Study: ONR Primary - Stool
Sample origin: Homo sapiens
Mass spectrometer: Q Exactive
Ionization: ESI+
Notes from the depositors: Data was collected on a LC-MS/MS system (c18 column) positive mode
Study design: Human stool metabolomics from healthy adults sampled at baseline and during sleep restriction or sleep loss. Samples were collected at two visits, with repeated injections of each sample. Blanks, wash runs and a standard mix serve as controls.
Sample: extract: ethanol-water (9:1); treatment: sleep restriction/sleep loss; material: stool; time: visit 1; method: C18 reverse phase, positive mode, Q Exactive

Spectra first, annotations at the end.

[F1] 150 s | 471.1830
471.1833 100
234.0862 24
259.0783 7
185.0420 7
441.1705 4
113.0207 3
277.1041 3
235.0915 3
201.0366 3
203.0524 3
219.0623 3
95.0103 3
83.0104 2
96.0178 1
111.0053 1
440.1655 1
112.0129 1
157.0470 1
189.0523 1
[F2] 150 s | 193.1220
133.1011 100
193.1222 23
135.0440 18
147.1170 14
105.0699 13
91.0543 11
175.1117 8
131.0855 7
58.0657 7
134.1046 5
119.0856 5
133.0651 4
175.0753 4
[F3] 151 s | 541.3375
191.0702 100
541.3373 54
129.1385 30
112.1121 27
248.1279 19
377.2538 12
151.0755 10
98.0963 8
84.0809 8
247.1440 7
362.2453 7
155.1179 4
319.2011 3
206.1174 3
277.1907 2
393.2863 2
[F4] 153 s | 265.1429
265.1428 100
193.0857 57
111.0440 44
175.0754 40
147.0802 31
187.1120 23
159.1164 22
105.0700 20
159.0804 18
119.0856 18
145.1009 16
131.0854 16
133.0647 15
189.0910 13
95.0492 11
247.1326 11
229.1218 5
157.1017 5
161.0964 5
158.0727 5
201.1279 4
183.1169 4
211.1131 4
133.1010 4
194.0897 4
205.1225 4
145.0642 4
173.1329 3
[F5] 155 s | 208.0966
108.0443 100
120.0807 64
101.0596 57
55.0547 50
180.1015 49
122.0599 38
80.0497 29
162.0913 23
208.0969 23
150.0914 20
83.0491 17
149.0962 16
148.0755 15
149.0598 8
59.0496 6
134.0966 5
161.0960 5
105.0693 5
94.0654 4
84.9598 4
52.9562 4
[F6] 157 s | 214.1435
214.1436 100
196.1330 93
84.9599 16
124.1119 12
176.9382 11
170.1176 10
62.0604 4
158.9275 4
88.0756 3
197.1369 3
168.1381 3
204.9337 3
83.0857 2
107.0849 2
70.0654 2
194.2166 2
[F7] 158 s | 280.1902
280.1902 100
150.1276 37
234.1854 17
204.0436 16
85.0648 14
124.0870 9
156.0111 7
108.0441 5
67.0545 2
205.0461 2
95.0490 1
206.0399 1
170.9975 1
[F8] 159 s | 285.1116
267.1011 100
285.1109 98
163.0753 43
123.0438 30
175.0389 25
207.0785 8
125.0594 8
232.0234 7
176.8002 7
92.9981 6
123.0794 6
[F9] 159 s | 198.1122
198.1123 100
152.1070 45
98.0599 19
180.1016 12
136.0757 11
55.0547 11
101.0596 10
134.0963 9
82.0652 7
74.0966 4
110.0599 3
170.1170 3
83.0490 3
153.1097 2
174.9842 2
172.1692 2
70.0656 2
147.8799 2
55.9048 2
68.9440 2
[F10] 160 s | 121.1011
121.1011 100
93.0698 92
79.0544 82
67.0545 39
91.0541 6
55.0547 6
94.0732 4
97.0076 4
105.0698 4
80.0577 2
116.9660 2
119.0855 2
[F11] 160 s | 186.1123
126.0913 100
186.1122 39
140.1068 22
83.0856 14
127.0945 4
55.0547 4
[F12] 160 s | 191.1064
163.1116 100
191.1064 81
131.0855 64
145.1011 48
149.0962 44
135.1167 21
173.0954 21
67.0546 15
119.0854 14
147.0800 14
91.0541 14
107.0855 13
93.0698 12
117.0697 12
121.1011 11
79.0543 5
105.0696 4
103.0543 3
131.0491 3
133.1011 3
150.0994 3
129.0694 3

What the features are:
F1 (471.1830): Ion C20H32NaO11+, likely [M+Na]+ of C20H32O11; structure open.
Assigned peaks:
m/z 83.0104 C2H4NaO2+
m/z 95.0103 C3H4NaO2+
m/z 113.0207 C3H6NaO3+
m/z 185.0420 C6H10NaO5+
m/z 201.0366 C6H10NaO6+
m/z 203.0524 C6H12NaO6+
m/z 219.0623 C10H12NaO4+
m/z 234.0862 C11H15NaO4+•
m/z 259.0783 C9H16NaO7+
m/z 277.1041 C13H18NaO5+ (loss of C7H14O6)
m/z 471.1833 C20H32NaO11+ precursor
Candidates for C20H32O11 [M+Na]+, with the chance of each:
COc1cc(CCCO)cc(OC)c1OC(CO)COC1OC(CO)C(O)C(O)C1O (in silico), p=19%
COc1cc(OC(CO)COC2OC(CO)C(O)C(O)C2O)c(OC)cc1CCCO, p=13%
other, p=68%
F2 (193.1220): The ion is C12H17O2+.
Assigned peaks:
m/z 91.0543 C7H7+ (loss of C5H10O2)
m/z 105.0699 C8H9+ (loss of C4H8O2)
m/z 119.0856 C9H11+ (loss of C3H6O2)
m/z 131.0855 C10H11+ (loss of C2H6O2)
m/z 133.0651 C9H9O+ (loss of C3H8O)
m/z 133.1011 C10H13+ (loss of C2H4O2)
m/z 135.0440 C8H7O2+ (loss of C4H10)
m/z 147.1170 C11H15+ (loss of CH2O2)
m/z 175.1117 C12H15O+ (loss of H2O)
m/z 193.1222 C12H17O2+ precursor
F3 (541.3375): Ion C30H45N4O5+, likely [M+H]+ of C30H44N4O5; structure open. (p = 0.90).
Assigned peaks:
m/z 84.0809 C5H10N+
m/z 98.0963 C6H12N+
m/z 112.1121 C7H14N+
m/z 129.1385 C7H17N2+
m/z 151.0755 C9H11O2+
m/z 155.1179 C8H15N2O+
m/z 191.0702 C11H11O3+
m/z 247.1440 C14H19N2O2+
m/z 248.1279 C14H18NO3+
m/z 377.2538 C20H33N4O3+ (loss of C10H12O2)
m/z 541.3373 C30H45N4O5+ precursor
F4 (265.1429): The ion is C15H21O4+. (p = 1.00).
Assigned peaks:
m/z 95.0492 C6H7O+ (loss of C9H14O3)
m/z 105.0700 C8H9+ (loss of C7H12O4)
m/z 111.0440 C6H7O2+ (loss of C9H14O2)
m/z 119.0856 C9H11+ (loss of C6H10O4)
m/z 131.0854 C10H11+ (loss of C5H10O4)
m/z 133.0647 C9H9O+ (loss of C6H12O3)
m/z 133.1010 C10H13+ (loss of C5H8O4)
m/z 145.0642 C10H9O+ (loss of C5H12O3)
m/z 145.1009 C11H13+ (loss of C4H8O4)
m/z 147.0802 C10H11O+ (loss of C5H10O3)
m/z 157.1017 C12H13+ (loss of C3H8O4)
m/z 159.0804 C11H11O+ (loss of C4H10O3)
m/z 159.1164 C12H15+ (loss of C3H6O4)
m/z 161.0964 C11H13O+ (loss of C4H8O3)
m/z 173.1329 C13H17+ (loss of C2H4O4)
m/z 175.0754 C11H11O2+ (loss of C4H10O2)
m/z 183.1169 C14H15+ (loss of CH6O4)
m/z 187.1120 C13H15O+ (loss of C2H6O3)
m/z 189.0910 C12H13O2+ (loss of C3H8O2)
m/z 193.0857 C11H13O3+ (loss of C4H8O)
m/z 201.1279 C14H17O+ (loss of CH2O2 + H2O)
m/z 205.1225 C13H17O2+ (loss of C2H4O2)
m/z 229.1218 C15H17O2+ (loss of 2 H2O)
m/z 247.1326 C15H19O3+ (loss of H2O)
m/z 265.1428 C15H21O4+ precursor
F5 (208.0966): The ion is C11H14NO3+.
Assigned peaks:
m/z 55.0547 C4H7+ (loss of C7H7NO3)
m/z 59.0496 C3H7O+ (loss of C8H7NO2)
m/z 80.0497 C5H6N+ (loss of C6H8O3)
m/z 83.0491 C5H7O+ (loss of C6H7NO2)
m/z 101.0596 C5H9O2+ (loss of C6H5NO)
m/z 105.0693 C8H9+ (loss of C3H5NO3)
m/z 108.0443 C6H6NO+ (loss of C5H8O2)
m/z 120.0807 C8H10N+ (loss of C3H4O3)
m/z 122.0599 C7H8NO+ (loss of C4H6O2)
m/z 134.0966 C9H12N+ (loss of C2H2O3)
m/z 148.0755 C9H10NO+ (loss of C2H4O2)
m/z 149.0598 C9H9O2+ (loss of C2H5NO)
m/z 149.0962 C10H13O+ (loss of CHNO2)
m/z 150.0914 C9H12NO+ (loss of C2H2O2)
m/z 162.0913 C10H12NO+ (loss of CH2O2)
m/z 180.1015 C10H14NO2+ (loss of CO)
m/z 208.0969 C11H14NO3+ precursor
Candidates, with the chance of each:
5-[2-formyl-5-(hydroxymethyl)pyrrol-1-yl]pentanoic acid, O=Cc1ccc(CO)n1CCCCC(=O)O as [M+H-H2O]+ (in silico), p=6%
CC(C)C1C(=O)OCc2ccc(C=O)n21 as [M+H]+, p=6%
CC(CC(=O)O)Cn1c(C=O)ccc1CO as [M+H-H2O]+ (in silico), p=3%
other, p=85%
F6 (214.1435): The ion is C11H20NO3+.
Assigned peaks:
m/z 62.0604 C2H8NO+ (loss of C9H12O2)
m/z 124.1119 C8H14N+ (loss of C3H6O3)
m/z 170.1176 C9H16NO2+ (loss of C2H4O)
m/z 196.1330 C11H18NO2+ (loss of H2O)
m/z 214.1436 C11H20NO3+ precursor
F7 (280.1902): The ion is C16H26NO3+.
Assigned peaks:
m/z 67.0545 C5H7+
m/z 85.0648 C5H9O+ (loss of C11H17NO2)
m/z 108.0441 C6H6NO+ (loss of C10H20O2)
m/z 150.1276 C10H16N+ (loss of C6H10O3)
m/z 234.1854 C15H24NO+ (loss of CH2O2)
m/z 280.1902 C16H26NO3+ precursor
F8 (285.1116): Formula only (level 4): C17H16O4, [M+H]+.
Assigned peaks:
m/z 123.0438 C7H7O2+ (loss of C10H10O2)
m/z 125.0594 C7H9O2+ (loss of C10H8O2)
m/z 163.0753 C10H11O2+ (loss of C7H6O2)
m/z 175.0389 C10H7O3+ (loss of C7H10O)
m/z 267.1011 C17H15O3+ (loss of H2O)
m/z 285.1109 C17H17O4+ precursor
F9 (198.1122): The ion is C10H16NO3+.
Assigned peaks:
m/z 55.0547 C4H7+ (loss of C6H9NO3)
m/z 70.0656 C4H8N+ (loss of C6H8O3)
m/z 74.0966 C4H12N+ (loss of C6H4O3)
m/z 82.0652 C5H8N+ (loss of C5H8O3)
m/z 83.0490 C5H7O+ (loss of C5H9NO2)
m/z 98.0599 C5H8NO+ (loss of C5H8O2)
m/z 101.0596 C5H9O2+ (loss of C5H7NO)
m/z 110.0599 C6H8NO+ (loss of C4H8O2)
m/z 134.0963 C9H12N+ (loss of CH2O2 + H2O)
m/z 136.0757 C8H10NO+ (loss of C2H6O2)
m/z 152.1070 C9H14NO+ (loss of CH2O2)
m/z 170.1170 C9H16NO2+ (loss of CO)
m/z 180.1016 C10H14NO2+ (loss of H2O)
m/z 198.1123 C10H16NO3+ precursor
F10 (121.1011): The ion is C9H13+. (p = 1.00).
Assigned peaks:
m/z 55.0547 C4H7+ (loss of C5H6)
m/z 67.0545 C5H7+ (loss of C4H6)
m/z 79.0544 C6H7+ (loss of C3H6)
m/z 91.0541 C7H7+ (loss of C2H6)
m/z 93.0698 C7H9+ (loss of C2H4)
m/z 105.0698 C8H9+ (loss of CH4)
m/z 121.1011 C9H13+ precursor
F11 (186.1123): Ion C9H16NO3+, likely [M+H]+ of C9H15NO3; structure open. (p = 0.93).
Assigned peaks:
m/z 83.0856 C6H11+ (loss of C3H5NO3)
m/z 126.0913 C7H12NO+ (loss of C2H4O2)
m/z 140.1068 C8H14NO+ (loss of CH2O2)
m/z 186.1122 C9H16NO3+ precursor
F12 (191.1064): The ion is C12H15O2+. (p = 1.00).
Assigned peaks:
m/z 67.0546 C5H7+ (loss of C7H8O2)
m/z 79.0543 C6H7+ (loss of C6H8O2)
m/z 91.0541 C7H7+ (loss of C5H8O2)
m/z 93.0698 C7H9+ (loss of C5H6O2)
m/z 107.0855 C8H11+ (loss of C4H4O2)
m/z 117.0697 C9H9+ (loss of C3H6O2)
m/z 119.0854 C9H11+ (loss of C3H4O2)
m/z 121.1011 C9H13+ (loss of C3H2O2)
m/z 131.0855 C10H11+ (loss of C2H4O2)
m/z 135.1167 C10H15+ (loss of C2O2)
m/z 145.1011 C11H13+ (loss of CH2O2)
m/z 147.0800 C10H11O+ (loss of C2H4O)
m/z 149.0962 C10H13O+ (loss of C2H2O)
m/z 163.1116 C11H15O+ (loss of CO)
m/z 173.0954 C12H13O+ (loss of H2O)
m/z 191.1064 C12H15O2+ precursor
